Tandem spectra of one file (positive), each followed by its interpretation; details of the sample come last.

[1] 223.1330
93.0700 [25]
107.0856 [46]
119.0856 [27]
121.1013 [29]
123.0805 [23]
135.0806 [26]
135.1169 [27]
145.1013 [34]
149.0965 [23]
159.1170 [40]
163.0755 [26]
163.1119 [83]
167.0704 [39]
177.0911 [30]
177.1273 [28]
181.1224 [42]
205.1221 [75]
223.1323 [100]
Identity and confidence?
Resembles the [M+H-H2O]+ spectrum of 2-(6-hydroxy-6-methyloctyl)-2H-furan-5-one (CCC(C)(O)CCCCCC1C=CC(=O)O1, m/z 209.1536); the precursor differs by +O -H2. Ion formula C13H19O3+. The formula is firmer than the structure. Observed at 5.5 min.
Peak formulas, by exact mass: 223.1323 C13H19O3+ (precursor); 205.1221 C13H17O2+; 177.1273 C12H17O+; 167.0704 C9H11O3+; 163.1119 C11H15O+; 163.0755 C10H11O2+; 149.0965 C10H13O+; 145.1013 C11H13+; 135.1169 C10H15+; 135.0806 C9H11O+; 123.0805 C8H11O+; 121.1013 C9H13+; 119.0856 C9H11+; 107.0856 C8H11+; 93.0700 C7H9+

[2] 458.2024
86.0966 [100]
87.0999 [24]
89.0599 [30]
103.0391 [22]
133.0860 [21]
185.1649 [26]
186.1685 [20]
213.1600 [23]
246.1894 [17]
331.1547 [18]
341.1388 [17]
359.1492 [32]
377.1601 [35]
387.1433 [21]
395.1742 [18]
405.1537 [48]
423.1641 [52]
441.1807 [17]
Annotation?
Composition C21H32NO10+; not identified further. Observed at 5.5 min.
Peak formulas, by exact mass: 423.1641 C21H27O9+; 405.1537 C21H25O8+; 387.1433 C21H23O7+; 377.1601 C20H25O7+; 359.1492 C20H23O6+; 341.1388 C20H21O5+; 331.1547 C19H23O5+; 133.0860 C6H13O3+; 103.0391 C4H7O3+; 89.0599 C4H9O2+

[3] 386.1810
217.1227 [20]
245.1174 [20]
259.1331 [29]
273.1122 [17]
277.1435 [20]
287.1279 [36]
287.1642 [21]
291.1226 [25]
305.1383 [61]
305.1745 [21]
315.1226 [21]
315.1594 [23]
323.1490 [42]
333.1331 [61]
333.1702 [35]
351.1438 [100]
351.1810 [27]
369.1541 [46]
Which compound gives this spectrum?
Ion C18H28NO8+, likely [M+NH4]+ of C18H24O8; structure open. Observed at 5.5 min.
Peak formulas, by exact mass: 369.1541 C18H25O8+; 351.1438 C18H23O7+; 333.1331 C18H21O6+; 323.1490 C17H23O6+; 315.1226 C18H19O5+; 305.1383 C17H21O5+; 291.1226 C16H19O5+; 287.1279 C17H19O4+; 277.1435 C16H21O4+; 273.1122 C16H17O4+; 259.1331 C16H19O3+; 245.1174 C15H17O3+; 217.1227 C14H17O2+

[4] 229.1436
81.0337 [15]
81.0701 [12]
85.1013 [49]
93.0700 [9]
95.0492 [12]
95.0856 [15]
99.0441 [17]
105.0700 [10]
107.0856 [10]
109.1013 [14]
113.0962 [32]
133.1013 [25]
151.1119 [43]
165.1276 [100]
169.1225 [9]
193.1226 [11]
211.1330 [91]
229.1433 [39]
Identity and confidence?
Composition C12H21O4+; not identified further. May be an in-source fragment. Observed at 5.5 min.
Peak formulas, by exact mass: 229.1433 C12H21O4+ (precursor); 211.1330 C12H19O3+; 193.1226 C12H17O2+; 169.1225 C10H17O2+; 165.1276 C11H17O+; 151.1119 C10H15O+; 133.1013 C10H13+; 113.0962 C7H13O+; 109.1013 C8H13+; 107.0856 C8H11+; 105.0700 C8H9+; 99.0441 C5H7O2+; 95.0856 C7H11+; 95.0492 C6H7O+; 93.0700 C7H9+; 85.1013 C6H13+; 81.0701 C6H9+; 81.0337 C5H5O+

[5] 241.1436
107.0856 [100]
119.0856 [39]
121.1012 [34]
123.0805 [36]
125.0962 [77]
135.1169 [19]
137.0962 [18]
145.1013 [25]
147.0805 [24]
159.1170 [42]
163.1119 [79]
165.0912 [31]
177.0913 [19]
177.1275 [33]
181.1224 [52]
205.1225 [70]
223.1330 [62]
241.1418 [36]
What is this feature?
Composition C13H21O4+; not identified further. Observed at 5.5 min.
Peak formulas, by exact mass: 241.1418 C13H21O4+ (precursor); 223.1330 C13H19O3+; 205.1225 C13H17O2+; 181.1224 C11H17O2+; 177.1275 C12H17O+; 177.0913 C11H13O2+; 165.0912 C10H13O2+; 163.1119 C11H15O+; 159.1170 C12H15+; 147.0805 C10H11O+; 145.1013 C11H13+; 137.0962 C9H13O+; 135.1169 C10H15+; 125.0962 C8H13O+; 123.0805 C8H11O+; 121.1012 C9H13+; 119.0856 C9H11+; 107.0856 C8H11+

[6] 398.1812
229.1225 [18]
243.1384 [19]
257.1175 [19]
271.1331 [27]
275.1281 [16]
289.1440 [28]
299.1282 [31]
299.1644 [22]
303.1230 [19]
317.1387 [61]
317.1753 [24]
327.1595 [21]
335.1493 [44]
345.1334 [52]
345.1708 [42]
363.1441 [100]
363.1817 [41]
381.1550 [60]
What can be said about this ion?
Ion C19H28NO8+, likely [M+NH4]+ of C19H24O8; structure open. Observed at 5.5 min.
Peak formulas, by exact mass: 381.1550 C19H25O8+; 363.1441 C19H23O7+; 345.1334 C19H21O6+; 335.1493 C18H23O6+; 317.1387 C18H21O5+; 303.1230 C17H19O5+; 299.1282 C18H19O4+; 289.1440 C17H21O4+; 275.1281 C16H19O4+; 271.1331 C17H19O3+; 257.1175 C16H17O3+; 243.1384 C16H19O2+; 229.1225 C15H17O2+

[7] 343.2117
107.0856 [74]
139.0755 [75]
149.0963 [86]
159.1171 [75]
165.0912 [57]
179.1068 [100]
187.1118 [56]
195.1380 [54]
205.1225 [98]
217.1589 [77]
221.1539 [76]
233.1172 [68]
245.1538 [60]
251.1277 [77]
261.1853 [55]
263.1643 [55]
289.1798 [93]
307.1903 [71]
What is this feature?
Composition C18H31O6+; not identified further. Observed at 5.5 min.
Peak formulas, by exact mass: 307.1903 C18H27O4+; 289.1798 C18H25O3+; 263.1643 C16H23O3+; 261.1853 C17H25O2+; 245.1538 C16H21O2+; 221.1539 C14H21O2+; 217.1589 C15H21O+; 195.1380 C12H19O2+; 187.1118 C13H15O+; 179.1068 C11H15O2+; 165.0912 C10H13O2+; 159.1171 C12H15+; 149.0963 C10H13O+; 139.0755 C8H11O2+; 107.0856 C8H11+

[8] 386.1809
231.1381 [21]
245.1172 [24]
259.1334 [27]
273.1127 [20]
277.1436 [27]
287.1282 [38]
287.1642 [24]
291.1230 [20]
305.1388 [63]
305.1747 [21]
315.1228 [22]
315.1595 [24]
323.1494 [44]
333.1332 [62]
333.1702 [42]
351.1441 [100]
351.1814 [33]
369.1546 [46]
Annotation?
Ion C18H28NO8+, likely [M+NH4]+ of C18H24O8; structure open. Observed at 5.6 min.
Peak formulas, by exact mass: 369.1546 C18H25O8+; 351.1441 C18H23O7+; 333.1332 C18H21O6+; 323.1494 C17H23O6+; 315.1228 C18H19O5+; 305.1388 C17H21O5+; 291.1230 C16H19O5+; 287.1282 C17H19O4+; 277.1436 C16H21O4+; 273.1127 C16H17O4+; 259.1334 C16H19O3+; 245.1172 C15H17O3+; 231.1381 C15H19O2+

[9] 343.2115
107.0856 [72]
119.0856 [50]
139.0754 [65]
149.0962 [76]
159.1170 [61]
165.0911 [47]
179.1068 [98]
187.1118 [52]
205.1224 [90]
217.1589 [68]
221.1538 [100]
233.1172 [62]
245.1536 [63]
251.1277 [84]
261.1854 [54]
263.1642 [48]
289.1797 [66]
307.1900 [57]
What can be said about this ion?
Ion C18H31O6+, likely [M+H]+ of C18H30O6; structure open. Observed at 5.6 min.
Peak formulas, by exact mass: 307.1900 C18H27O4+; 289.1797 C18H25O3+; 263.1642 C16H23O3+; 261.1854 C17H25O2+; 245.1536 C16H21O2+; 221.1538 C14H21O2+; 217.1589 C15H21O+; 187.1118 C13H15O+; 179.1068 C11H15O2+; 165.0911 C10H13O2+; 159.1170 C12H15+; 149.0962 C10H13O+; 139.0754 C8H11O2+; 119.0856 C9H11+; 107.0856 C8H11+

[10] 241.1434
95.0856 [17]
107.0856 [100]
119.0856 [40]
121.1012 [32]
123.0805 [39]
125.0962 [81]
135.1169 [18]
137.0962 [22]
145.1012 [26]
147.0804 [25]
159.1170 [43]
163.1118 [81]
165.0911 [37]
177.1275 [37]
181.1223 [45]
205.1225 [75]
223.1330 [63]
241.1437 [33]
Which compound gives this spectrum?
Composition C13H21O4+; not identified further. Observed at 5.6 min.
Peak formulas, by exact mass: 241.1437 C13H21O4+ (precursor); 223.1330 C13H19O3+; 205.1225 C13H17O2+; 181.1223 C11H17O2+; 177.1275 C12H17O+; 165.0911 C10H13O2+; 163.1118 C11H15O+; 159.1170 C12H15+; 147.0804 C10H11O+; 145.1012 C11H13+; 137.0962 C9H13O+; 135.1169 C10H15+; 125.0962 C8H13O+; 123.0805 C8H11O+; 121.1012 C9H13+; 119.0856 C9H11+; 107.0856 C8H11+; 95.0856 C7H11+

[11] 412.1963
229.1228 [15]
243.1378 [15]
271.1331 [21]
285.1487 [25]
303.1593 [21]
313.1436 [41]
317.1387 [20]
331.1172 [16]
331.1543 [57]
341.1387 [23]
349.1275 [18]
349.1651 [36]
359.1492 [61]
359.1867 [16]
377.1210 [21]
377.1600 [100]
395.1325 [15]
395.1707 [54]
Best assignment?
Ion C20H30NO8+, likely [M+NH4]+ of C20H26O8; structure open. Observed at 5.6 min.
Peak formulas, by exact mass: 395.1707 C20H27O8+; 377.1600 C20H25O7+; 359.1492 C20H23O6+; 349.1651 C19H25O6+; 349.1275 C18H21O7+; 341.1387 C20H21O5+; 331.1543 C19H23O5+; 331.1172 C18H19O6+; 317.1387 C18H21O5+; 313.1436 C19H21O4+; 303.1593 C18H23O4+; 285.1487 C18H21O3+; 271.1331 C17H19O3+; 243.1378 C16H19O2+; 229.1228 C15H17O2+

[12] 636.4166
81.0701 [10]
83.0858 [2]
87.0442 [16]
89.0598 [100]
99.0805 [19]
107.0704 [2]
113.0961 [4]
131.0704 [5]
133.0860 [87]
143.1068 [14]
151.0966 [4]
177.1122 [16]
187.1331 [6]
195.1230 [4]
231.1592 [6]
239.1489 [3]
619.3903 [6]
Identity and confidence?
Ion C28H62NO14+, likely [M+NH4]+ of C28H58O14; structure open. Observed at 5.6 min.
Peak formulas, by exact mass: 619.3903 C28H59O14+; 231.1592 C12H23O4+; 195.1230 C8H19O5+; 187.1331 C10H19O3+; 177.1122 C8H17O4+; 143.1068 C8H15O2+; 133.0860 C6H13O3+; 131.0704 C6H11O3+; 113.0961 C7H13O+; 99.0805 C6H11O+; 89.0598 C4H9O2+; 87.0442 C4H7O2+; 81.0701 C6H9+

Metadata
Source given for the study: environmental samples
Mass spectrometer: Q Exactive
Study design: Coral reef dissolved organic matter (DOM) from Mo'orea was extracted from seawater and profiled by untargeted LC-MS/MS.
Method: Q Exactive LC-MS/MS, PPL extract
Material: seawater DOM (PPL extract)
Setting: coral reef, Mo'orea
Data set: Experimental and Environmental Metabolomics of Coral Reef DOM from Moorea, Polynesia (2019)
